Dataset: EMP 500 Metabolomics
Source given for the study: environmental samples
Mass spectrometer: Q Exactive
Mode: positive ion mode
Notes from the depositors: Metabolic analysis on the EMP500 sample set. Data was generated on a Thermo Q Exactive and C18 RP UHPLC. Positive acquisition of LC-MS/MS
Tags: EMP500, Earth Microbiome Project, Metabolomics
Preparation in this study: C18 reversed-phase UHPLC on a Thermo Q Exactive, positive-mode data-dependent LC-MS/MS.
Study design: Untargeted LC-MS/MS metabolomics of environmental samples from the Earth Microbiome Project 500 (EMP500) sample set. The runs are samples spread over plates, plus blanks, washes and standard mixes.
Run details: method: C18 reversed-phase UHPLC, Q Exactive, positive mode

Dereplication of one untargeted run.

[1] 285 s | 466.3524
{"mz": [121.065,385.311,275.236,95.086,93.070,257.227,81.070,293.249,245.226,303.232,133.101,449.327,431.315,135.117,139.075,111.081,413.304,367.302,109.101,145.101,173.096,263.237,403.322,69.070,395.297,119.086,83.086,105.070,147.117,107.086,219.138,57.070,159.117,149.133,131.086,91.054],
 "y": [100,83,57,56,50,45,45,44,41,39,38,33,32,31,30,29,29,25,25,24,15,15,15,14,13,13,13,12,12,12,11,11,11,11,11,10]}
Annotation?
Ion formula probably C27H48NO5+. (p = 0.88).
Assigned peaks: m/z 57.070 C4H9+; m/z 69.070 C5H9+; m/z 81.070 C6H9+; m/z 83.086 C6H11+; m/z 91.054 C7H7+; m/z 93.070 C7H9+; m/z 95.086 C7H11+; m/z 105.070 C8H9+; m/z 107.086 C8H11+; m/z 109.101 C8H13+; m/z 111.081 C7H11O+; m/z 119.086 C9H11+; m/z 121.065 C8H9O+; m/z 131.086 C10H11+; m/z 133.101 C10H13+; m/z 135.117 C10H15+; m/z 139.075 C8H11O2+; m/z 145.101 C11H13+; m/z 147.117 C11H15+; m/z 149.133 C11H17+; m/z 159.117 C12H15+; m/z 173.096 C12H13O+; m/z 219.138 C14H19O2+; m/z 245.226 C18H29+; m/z 257.227 C19H29+; m/z 263.237 C18H31O+; m/z 275.236 C19H31O+ (loss of C8H17NO4); m/z 293.249 C19H33O2+ (loss of C8H15NO3); m/z 303.232 C20H31O2+ (loss of C7H17NO3); m/z 385.311 C26H41O2+ (loss of CH7NO3); m/z 403.322 C26H43O3+ (loss of CH5NO2); m/z 413.304 C27H41O3+ (loss of 2 H2O + NH3); m/z 431.315 C27H43O4+ (loss of H2O + NH3); m/z 449.327 C27H45O5+ (loss of NH3)

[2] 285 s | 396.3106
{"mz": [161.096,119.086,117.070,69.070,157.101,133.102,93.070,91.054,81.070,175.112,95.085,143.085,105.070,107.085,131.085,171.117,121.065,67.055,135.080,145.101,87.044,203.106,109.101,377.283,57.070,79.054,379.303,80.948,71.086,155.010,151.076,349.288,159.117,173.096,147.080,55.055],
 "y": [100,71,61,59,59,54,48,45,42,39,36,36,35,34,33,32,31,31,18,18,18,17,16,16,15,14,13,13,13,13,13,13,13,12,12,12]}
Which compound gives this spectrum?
Ion formula C23H42NO4+; adduct and structure open. (p = 1.00).
Assigned peaks: m/z 55.055 C4H7+; m/z 57.070 C4H9+; m/z 67.055 C5H7+; m/z 69.070 C5H9+; m/z 71.086 C5H11+; m/z 79.054 C6H7+; m/z 81.070 C6H9+; m/z 87.044 C4H7O2+; m/z 91.054 C7H7+; m/z 93.070 C7H9+; m/z 95.085 C7H11+; m/z 105.070 C8H9+; m/z 107.085 C8H11+; m/z 109.101 C8H13+; m/z 117.070 C9H9+; m/z 119.086 C9H11+; m/z 121.065 C8H9O+; m/z 131.085 C10H11+; m/z 133.102 C10H13+; m/z 135.080 C9H11O+; m/z 143.085 C11H11+; m/z 145.101 C11H13+; m/z 147.080 C10H11O+; m/z 151.076 C9H11O2+; m/z 157.101 C12H13+; m/z 159.117 C12H15+; m/z 161.096 C11H13O+; m/z 171.117 C13H15+; m/z 173.096 C12H13O+; m/z 175.112 C12H15O+; m/z 203.106 C13H15O2+ (loss of C10H27NO2)

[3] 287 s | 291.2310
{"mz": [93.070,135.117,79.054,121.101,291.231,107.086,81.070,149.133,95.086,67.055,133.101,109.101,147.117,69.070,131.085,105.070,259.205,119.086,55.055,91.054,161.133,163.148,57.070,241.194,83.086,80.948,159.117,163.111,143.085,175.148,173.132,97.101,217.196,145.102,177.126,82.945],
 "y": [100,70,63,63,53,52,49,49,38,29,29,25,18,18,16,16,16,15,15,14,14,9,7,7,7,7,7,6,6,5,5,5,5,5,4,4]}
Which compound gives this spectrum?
Ion formula C19H31O2+; adduct and structure open. (p = 1.00).
Assigned peaks: m/z 55.055 C4H7+; m/z 57.070 C4H9+; m/z 67.055 C5H7+; m/z 69.070 C5H9+; m/z 79.054 C6H7+; m/z 81.070 C6H9+; m/z 83.086 C6H11+; m/z 91.054 C7H7+; m/z 93.070 C7H9+ (loss of C12H22O2); m/z 95.086 C7H11+ (loss of C12H20O2); m/z 97.101 C7H13+ (loss of C12H18O2); m/z 105.070 C8H9+ (loss of C11H22O2); m/z 107.086 C8H11+ (loss of C11H20O2); m/z 109.101 C8H13+ (loss of C11H18O2); m/z 119.086 C9H11+ (loss of C10H20O2); m/z 121.101 C9H13+ (loss of C10H18O2); m/z 131.085 C10H11+ (loss of C9H20O2); m/z 133.101 C10H13+ (loss of C9H18O2); m/z 135.117 C10H15+ (loss of C9H16O2); m/z 143.085 C11H11+ (loss of C8H20O2); m/z 145.102 C11H13+ (loss of C8H18O2); m/z 147.117 C11H15+ (loss of C8H16O2); m/z 149.133 C11H17+ (loss of C8H14O2); m/z 159.117 C12H15+ (loss of C7H16O2); m/z 161.133 C12H17+ (loss of C7H14O2); m/z 163.111 C11H15O+ (loss of C8H16O); m/z 163.148 C12H19+ (loss of C7H12O2); m/z 173.132 C13H17+ (loss of C6H14O2); m/z 175.148 C13H19+ (loss of C6H12O2); m/z 177.126 C12H17O+ (loss of C7H14O); m/z 259.205 C18H27O+ (loss of CH4O); m/z 291.231 precursor

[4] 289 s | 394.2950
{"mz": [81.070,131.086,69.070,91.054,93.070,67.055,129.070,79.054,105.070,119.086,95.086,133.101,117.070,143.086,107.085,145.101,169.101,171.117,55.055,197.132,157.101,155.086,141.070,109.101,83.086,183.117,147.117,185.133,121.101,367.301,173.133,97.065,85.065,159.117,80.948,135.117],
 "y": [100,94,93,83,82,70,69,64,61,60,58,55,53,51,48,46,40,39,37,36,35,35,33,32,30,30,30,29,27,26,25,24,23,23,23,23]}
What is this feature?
Ion formula C23H40NO4+; adduct and structure open. (p = 1.00).
Assigned peaks: m/z 55.055 C4H7+; m/z 67.055 C5H7+; m/z 69.070 C5H9+; m/z 79.054 C6H7+; m/z 81.070 C6H9+; m/z 83.086 C6H11+; m/z 85.065 C5H9O+; m/z 91.054 C7H7+; m/z 93.070 C7H9+; m/z 95.086 C7H11+; m/z 97.065 C6H9O+; m/z 105.070 C8H9+; m/z 107.085 C8H11+; m/z 109.101 C8H13+; m/z 117.070 C9H9+; m/z 119.086 C9H11+; m/z 121.101 C9H13+; m/z 129.070 C10H9+; m/z 131.086 C10H11+; m/z 133.101 C10H13+; m/z 135.117 C10H15+; m/z 141.070 C11H9+; m/z 143.086 C11H11+; m/z 145.101 C11H13+; m/z 147.117 C11H15+; m/z 155.086 C12H11+; m/z 157.101 C12H13+; m/z 159.117 C12H15+; m/z 169.101 C13H13+; m/z 171.117 C13H15+; m/z 183.117 C14H15+; m/z 185.133 C14H17+; m/z 197.132 C15H17+ (loss of C8H23NO4)

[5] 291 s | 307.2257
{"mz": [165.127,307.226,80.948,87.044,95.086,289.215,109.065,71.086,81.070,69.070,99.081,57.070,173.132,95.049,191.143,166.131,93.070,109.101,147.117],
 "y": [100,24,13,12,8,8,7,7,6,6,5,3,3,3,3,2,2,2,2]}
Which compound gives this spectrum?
Ion formula C19H31O3+; adduct and structure open. May be an in-source fragment. (p = 1.00).
Assigned peaks: m/z 69.070 C5H9+; m/z 71.086 C5H11+; m/z 81.070 C6H9+; m/z 87.044 C4H7O2+; m/z 95.086 C7H11+; m/z 99.081 C6H11O+; m/z 109.065 C7H9O+ (loss of C12H22O2); m/z 165.127 C11H17O+ (loss of C8H14O2); m/z 289.215 C19H29O2+ (loss of H2O); m/z 307.226 precursor

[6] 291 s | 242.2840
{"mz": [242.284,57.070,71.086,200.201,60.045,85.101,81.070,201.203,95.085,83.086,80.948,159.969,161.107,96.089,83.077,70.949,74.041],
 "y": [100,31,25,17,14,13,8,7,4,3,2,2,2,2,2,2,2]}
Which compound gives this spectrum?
Ion formula C16H36N+; adduct and structure open. Class: Organonitrogen compounds. (p = 1.00).
Assigned peaks: m/z 57.070 C4H9+ (loss of C12H27N); m/z 71.086 C5H11+ (loss of C11H25N); m/z 83.086 C6H11+ (loss of C10H25N); m/z 85.101 C6H13+ (loss of C10H23N); m/z 242.284 precursor

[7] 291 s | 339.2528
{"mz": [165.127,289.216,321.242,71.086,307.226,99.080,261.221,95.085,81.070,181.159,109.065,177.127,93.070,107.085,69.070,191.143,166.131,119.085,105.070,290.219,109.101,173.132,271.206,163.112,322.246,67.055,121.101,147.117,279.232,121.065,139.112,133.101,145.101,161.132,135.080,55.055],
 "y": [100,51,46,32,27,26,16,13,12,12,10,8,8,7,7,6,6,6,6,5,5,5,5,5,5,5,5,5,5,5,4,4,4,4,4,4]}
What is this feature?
Likely formula C20H34O4 ([M+H]+, ion C20H35O4+). (p = 0.97).
Assigned peaks: m/z 67.055 C5H7+; m/z 69.070 C5H9+; m/z 71.086 C5H11+; m/z 81.070 C6H9+; m/z 93.070 C7H9+; m/z 95.085 C7H11+; m/z 99.080 C6H11O+; m/z 105.070 C8H9+; m/z 107.085 C8H11+; m/z 109.065 C7H9O+; m/z 109.101 C8H13+; m/z 119.085 C9H11+; m/z 121.065 C8H9O+; m/z 121.101 C9H13+; m/z 133.101 C10H13+; m/z 139.112 C9H15O+; m/z 145.101 C11H13+ (loss of C9H22O4); m/z 147.117 C11H15+ (loss of C9H20O4); m/z 161.132 C12H17+ (loss of C8H18O4); m/z 163.112 C11H15O+ (loss of C9H20O3); m/z 165.127 C11H17O+ (loss of C9H18O3); m/z 173.132 C13H17+ (loss of C7H18O4); m/z 177.127 C12H17O+ (loss of C8H18O3); m/z 181.159 C12H21O+ (loss of C8H14O3); m/z 191.143 C13H19O+ (loss of C7H16O3); m/z 261.221 C18H29O+ (loss of C2H6O3); m/z 271.206 C19H27O+ (loss of CH8O3); m/z 279.232 C18H31O2+ (loss of C2H4O2); m/z 289.216 C19H29O2+ (loss of CH6O2); m/z 307.226 C19H31O3+ (loss of CH4O); m/z 321.242 C20H33O3+ (loss of H2O)

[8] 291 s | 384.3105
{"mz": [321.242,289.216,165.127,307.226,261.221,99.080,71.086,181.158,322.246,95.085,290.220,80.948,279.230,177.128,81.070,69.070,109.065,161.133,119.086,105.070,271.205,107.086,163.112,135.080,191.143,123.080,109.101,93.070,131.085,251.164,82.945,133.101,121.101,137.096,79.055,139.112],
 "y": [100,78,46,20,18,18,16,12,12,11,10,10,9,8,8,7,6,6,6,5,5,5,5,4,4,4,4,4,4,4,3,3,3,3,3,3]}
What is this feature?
Likely formula C22H38O4 ([M+NH4]+, ion C22H42NO4+). (p = 0.95).
Assigned peaks: m/z 69.070 C5H9+; m/z 71.086 C5H11+; m/z 81.070 C6H9+; m/z 95.085 C7H11+; m/z 99.080 C6H11O+; m/z 105.070 C8H9+; m/z 107.086 C8H11+; m/z 109.065 C7H9O+; m/z 119.086 C9H11+; m/z 135.080 C9H11O+; m/z 161.133 C12H17+; m/z 163.112 C11H15O+; m/z 165.127 C11H17O+; m/z 177.128 C12H17O+; m/z 181.158 C12H21O+; m/z 191.143 C13H19O+ (loss of C9H23NO3); m/z 271.205 C19H27O+ (loss of C3H15NO3); m/z 279.230 C18H31O2+ (loss of C4H11NO2); m/z 289.216 C19H29O2+ (loss of C3H13NO2); m/z 307.226 C19H31O3+ (loss of C3H11NO); m/z 321.242 C20H33O3+ (loss of C2H9NO)

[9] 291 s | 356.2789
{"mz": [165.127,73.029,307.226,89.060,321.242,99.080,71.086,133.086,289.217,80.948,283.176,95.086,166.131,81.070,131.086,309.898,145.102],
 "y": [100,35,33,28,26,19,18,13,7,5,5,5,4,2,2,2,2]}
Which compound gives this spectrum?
Likely formula C20H34O4 ([M+NH4]+, ion C20H38NO4+). (p = 0.99).
Assigned peaks: m/z 71.086 C5H11+; m/z 73.029 C3H5O2+; m/z 95.086 C7H11+; m/z 99.080 C6H11O+; m/z 165.127 C11H17O+ (loss of C9H21NO3); m/z 289.217 C19H29O2+ (loss of CH9NO2); m/z 307.226 C19H31O3+ (loss of CH7NO); m/z 321.242 C20H33O3+ (loss of H2O + NH3)

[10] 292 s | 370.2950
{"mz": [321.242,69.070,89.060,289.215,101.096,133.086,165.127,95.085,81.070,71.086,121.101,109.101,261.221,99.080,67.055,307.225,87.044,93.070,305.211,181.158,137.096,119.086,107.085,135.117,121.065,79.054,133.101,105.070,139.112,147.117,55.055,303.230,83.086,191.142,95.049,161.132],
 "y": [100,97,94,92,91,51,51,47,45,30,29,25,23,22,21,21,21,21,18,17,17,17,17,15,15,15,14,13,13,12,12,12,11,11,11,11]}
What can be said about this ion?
Likely formula C21H36O4 ([M+NH4]+, ion C21H40NO4+). Class: Fatty Acyls. (p = 0.99).
Assigned peaks: m/z 55.055 C4H7+; m/z 67.055 C5H7+; m/z 69.070 C5H9+; m/z 71.086 C5H11+; m/z 79.054 C6H7+; m/z 81.070 C6H9+; m/z 83.086 C6H11+; m/z 87.044 C4H7O2+; m/z 93.070 C7H9+; m/z 95.049 C6H7O+; m/z 95.085 C7H11+; m/z 99.080 C6H11O+; m/z 101.096 C6H13O+; m/z 105.070 C8H9+; m/z 107.085 C8H11+; m/z 109.101 C8H13+; m/z 119.086 C9H11+; m/z 121.065 C8H9O+; m/z 121.101 C9H13+; m/z 133.101 C10H13+; m/z 135.117 C10H15+; m/z 137.096 C9H13O+; m/z 139.112 C9H15O+; m/z 147.117 C11H15+; m/z 161.132 C12H17+; m/z 165.127 C11H17O+; m/z 181.158 C12H21O+ (loss of C9H19NO3); m/z 191.142 C13H19O+ (loss of C8H21NO3); m/z 261.221 C18H29O+ (loss of C3H11NO3); m/z 289.215 C19H29O2+ (loss of C2H11NO2); m/z 307.225 C19H31O3+ (loss of C2H9NO); m/z 321.242 C20H33O3+ (loss of CH7NO)

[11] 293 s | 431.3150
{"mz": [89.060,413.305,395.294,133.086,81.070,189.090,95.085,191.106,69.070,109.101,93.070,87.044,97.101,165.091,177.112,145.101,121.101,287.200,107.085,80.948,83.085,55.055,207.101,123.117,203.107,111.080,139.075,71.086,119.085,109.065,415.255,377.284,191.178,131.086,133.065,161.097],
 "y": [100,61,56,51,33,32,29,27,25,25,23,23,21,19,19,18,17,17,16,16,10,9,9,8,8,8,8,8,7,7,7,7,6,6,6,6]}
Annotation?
Ion formula C27H43O4+; adduct and structure open. (p = 1.00).
Assigned peaks: m/z 55.055 C4H7+; m/z 69.070 C5H9+; m/z 71.086 C5H11+; m/z 81.070 C6H9+; m/z 83.085 C6H11+; m/z 87.044 C4H7O2+; m/z 93.070 C7H9+; m/z 95.085 C7H11+; m/z 97.101 C7H13+; m/z 107.085 C8H11+; m/z 109.065 C7H9O+; m/z 109.101 C8H13+; m/z 111.080 C7H11O+; m/z 119.085 C9H11+; m/z 121.101 C9H13+; m/z 123.117 C9H15+; m/z 131.086 C10H11+; m/z 133.065 C9H9O+; m/z 139.075 C8H11O2+; m/z 145.101 C11H13+; m/z 161.097 C11H13O+; m/z 165.091 C10H13O2+; m/z 189.090 C12H13O2+; m/z 191.106 C12H15O2+; m/z 203.107 C13H15O2+; m/z 207.101 C12H15O3+; m/z 287.200 C19H27O2+ (loss of C8H16O2); m/z 377.284 C27H37O+ (loss of 3 H2O); m/z 395.294 C27H39O2+ (loss of 2 H2O); m/z 413.305 C27H41O3+ (loss of H2O)

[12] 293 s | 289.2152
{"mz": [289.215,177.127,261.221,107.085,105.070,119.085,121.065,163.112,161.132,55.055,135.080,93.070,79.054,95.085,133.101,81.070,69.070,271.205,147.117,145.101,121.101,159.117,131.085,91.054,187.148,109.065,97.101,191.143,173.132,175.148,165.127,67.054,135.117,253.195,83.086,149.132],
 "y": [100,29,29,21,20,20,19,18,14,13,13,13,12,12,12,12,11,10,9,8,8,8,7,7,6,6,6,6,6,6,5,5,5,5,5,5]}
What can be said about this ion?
Ion formula C19H29O2+; adduct and structure open. May be an in-source fragment. (p = 1.00) Co-elutes with 7, which gives this ion as a fragment: possibly formed in the source.
Assigned peaks: m/z 55.055 C4H7+; m/z 67.054 C5H7+; m/z 69.070 C5H9+; m/z 79.054 C6H7+; m/z 81.070 C6H9+; m/z 83.086 C6H11+; m/z 91.054 C7H7+ (loss of C12H22O2); m/z 93.070 C7H9+ (loss of C12H20O2); m/z 95.085 C7H11+ (loss of C12H18O2); m/z 97.101 C7H13+ (loss of C12H16O2); m/z 105.070 C8H9+ (loss of C11H20O2); m/z 107.085 C8H11+ (loss of C11H18O2); m/z 109.065 C7H9O+ (loss of C12H20O); m/z 119.085 C9H11+ (loss of C10H18O2); m/z 121.065 C8H9O+ (loss of C11H20O); m/z 121.101 C9H13+ (loss of C10H16O2); m/z 131.085 C10H11+ (loss of C9H18O2); m/z 133.101 C10H13+ (loss of C9H16O2); m/z 135.080 C9H11O+ (loss of C10H18O); m/z 135.117 C10H15+ (loss of C9H14O2); m/z 145.101 C11H13+ (loss of C8H16O2); m/z 147.117 C11H15+ (loss of C8H14O2); m/z 149.132 C11H17+ (loss of C8H12O2); m/z 159.117 C12H15+ (loss of C7H14O2); m/z 161.132 C12H17+ (loss of C7H12O2); m/z 163.112 C11H15O+ (loss of C8H14O); m/z 165.127 C11H17O+ (loss of C8H12O); m/z 173.132 C13H17+ (loss of C6H12O2); m/z 175.148 C13H19+ (loss of C6H10O2); m/z 177.127 C12H17O+ (loss of C7H12O); m/z 187.148 C14H19+ (loss of C5H10O2); m/z 191.143 C13H19O+ (loss of C6H10O); m/z 253.195 C19H25+ (loss of 2 H2O); m/z 261.221 C18H29O+ (loss of CO); m/z 271.205 C19H27O+ (loss of H2O); m/z 289.215 precursor

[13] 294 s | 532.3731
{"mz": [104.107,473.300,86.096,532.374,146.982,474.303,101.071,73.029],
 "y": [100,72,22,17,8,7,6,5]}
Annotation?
Lipid LPC O-18:0 (C26H56NO6P, [M+Na]+), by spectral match. Compound class: ether lysophosphatidylcholine.
Assigned peaks: m/z 86.096 C5H12N+; m/z 104.107 C5H14NO+; m/z 146.982 C2H5NaO4P+; m/z 473.300 C23H47NaO6P+ (loss of C3H9N); m/z 532.374 precursor

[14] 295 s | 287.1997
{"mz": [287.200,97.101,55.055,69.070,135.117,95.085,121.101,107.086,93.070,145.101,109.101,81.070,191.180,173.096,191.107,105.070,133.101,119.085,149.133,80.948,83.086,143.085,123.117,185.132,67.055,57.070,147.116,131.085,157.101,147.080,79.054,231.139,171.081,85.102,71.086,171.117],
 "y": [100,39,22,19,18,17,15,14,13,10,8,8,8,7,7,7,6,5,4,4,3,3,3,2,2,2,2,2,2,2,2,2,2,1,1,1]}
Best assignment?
Ion formula C19H27O2+; adduct and structure open. (p = 0.99).
Assigned peaks: m/z 55.055 C4H7+; m/z 57.070 C4H9+; m/z 67.055 C5H7+; m/z 69.070 C5H9+; m/z 79.054 C6H7+; m/z 81.070 C6H9+; m/z 83.086 C6H11+; m/z 93.070 C7H9+ (loss of C12H18O2); m/z 95.085 C7H11+ (loss of C12H16O2); m/z 97.101 C7H13+ (loss of C12H14O2); m/z 105.070 C8H9+ (loss of C11H18O2); m/z 107.086 C8H11+ (loss of C11H16O2); m/z 109.101 C8H13+ (loss of C11H14O2); m/z 119.085 C9H11+ (loss of C10H16O2); m/z 121.101 C9H13+ (loss of C10H14O2); m/z 123.117 C9H15+ (loss of C10H12O2); m/z 131.085 C10H11+ (loss of C9H16O2); m/z 133.101 C10H13+ (loss of C9H14O2); m/z 135.117 C10H15+ (loss of C9H12O2); m/z 143.085 C11H11+ (loss of C8H16O2); m/z 145.101 C11H13+ (loss of C8H14O2); m/z 147.080 C10H11O+ (loss of C9H16O); m/z 147.116 C11H15+ (loss of C8H12O2); m/z 149.133 C11H17+ (loss of C8H10O2); m/z 157.101 C12H13+ (loss of C7H14O2); m/z 171.081 C12H11O+ (loss of C7H16O); m/z 173.096 C12H13O+ (loss of C7H14O); m/z 185.132 C14H17+ (loss of C5H10O2); m/z 191.107 C12H15O2+ (loss of C7H12); m/z 191.180 C14H23+ (loss of C5H4O2); m/z 231.139 C15H19O2+ (loss of C4H8); m/z 287.200 precursor

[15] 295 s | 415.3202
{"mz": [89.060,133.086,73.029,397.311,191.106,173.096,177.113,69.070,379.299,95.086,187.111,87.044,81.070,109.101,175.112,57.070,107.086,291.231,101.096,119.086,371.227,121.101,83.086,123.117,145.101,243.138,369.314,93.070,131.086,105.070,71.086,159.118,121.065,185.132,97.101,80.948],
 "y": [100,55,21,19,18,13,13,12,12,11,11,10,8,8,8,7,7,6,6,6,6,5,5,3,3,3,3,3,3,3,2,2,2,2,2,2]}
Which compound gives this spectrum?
Ion formula C27H43O3+; adduct and structure open. Class: Steroids and steroid derivatives. (p = 0.97).
Assigned peaks: m/z 57.070 C4H9+; m/z 69.070 C5H9+; m/z 73.029 C3H5O2+; m/z 81.070 C6H9+; m/z 83.086 C6H11+; m/z 87.044 C4H7O2+; m/z 95.086 C7H11+; m/z 101.096 C6H13O+; m/z 107.086 C8H11+; m/z 109.101 C8H13+; m/z 119.086 C9H11+; m/z 121.101 C9H13+; m/z 173.096 C12H13O+; m/z 175.112 C12H15O+; m/z 187.111 C13H15O+; m/z 191.106 C12H15O2+; m/z 291.231 C19H31O2+ (loss of C8H12O); m/z 379.299 C27H39O+ (loss of 2 H2O); m/z 397.311 C27H41O2+ (loss of H2O)

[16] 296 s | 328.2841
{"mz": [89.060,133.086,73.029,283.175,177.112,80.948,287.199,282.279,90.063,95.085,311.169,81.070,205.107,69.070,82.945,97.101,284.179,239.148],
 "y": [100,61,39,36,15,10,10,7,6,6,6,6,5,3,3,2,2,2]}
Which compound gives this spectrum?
Ion formula C19H38NO3+; adduct and structure open. (p = 0.99).
Assigned peaks: m/z 73.029 C3H5O2+; m/z 81.070 C6H9+; m/z 95.085 C7H11+; m/z 282.279 C18H36NO+ (loss of CH2O2)

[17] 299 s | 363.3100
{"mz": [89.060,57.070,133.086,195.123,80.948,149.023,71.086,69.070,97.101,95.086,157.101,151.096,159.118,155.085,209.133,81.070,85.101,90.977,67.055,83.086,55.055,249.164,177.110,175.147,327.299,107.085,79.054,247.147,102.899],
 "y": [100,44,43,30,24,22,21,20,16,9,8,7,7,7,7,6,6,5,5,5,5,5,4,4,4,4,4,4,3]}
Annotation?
Tentative: 3,6,9,12-Tetraoxatetracosan-1-ol (C20H42O5, [M+H]+), CCCCCCCCCCCCOCCOCCOCCOCCO, or a close isomer. Chain, branch and double-bond positions are not determined.
Assigned peaks: m/z 55.055 C4H7+; m/z 57.070 C4H9+; m/z 69.070 C5H9+; m/z 71.086 C5H11+; m/z 83.086 C6H11+; m/z 85.101 C6H13+; m/z 97.101 C7H13+; m/z 151.096 C6H15O4+; m/z 195.123 C8H19O5+ (loss of C12H24)

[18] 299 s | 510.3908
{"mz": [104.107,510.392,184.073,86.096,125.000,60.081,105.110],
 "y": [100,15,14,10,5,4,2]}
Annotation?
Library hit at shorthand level: LPC O-18:0 | C26H56NO6P | [M+H]+. Branching and the place of the chain on the backbone are not determined. Belongs to ether lysophosphatidylcholine.
Assigned peaks: m/z 60.081 C3H10N+; m/z 86.096 C5H12N+; m/z 104.107 C5H14NO+; m/z 125.000 C2H6O4P+; m/z 184.073 C5H15NO4P+; m/z 510.392 precursor
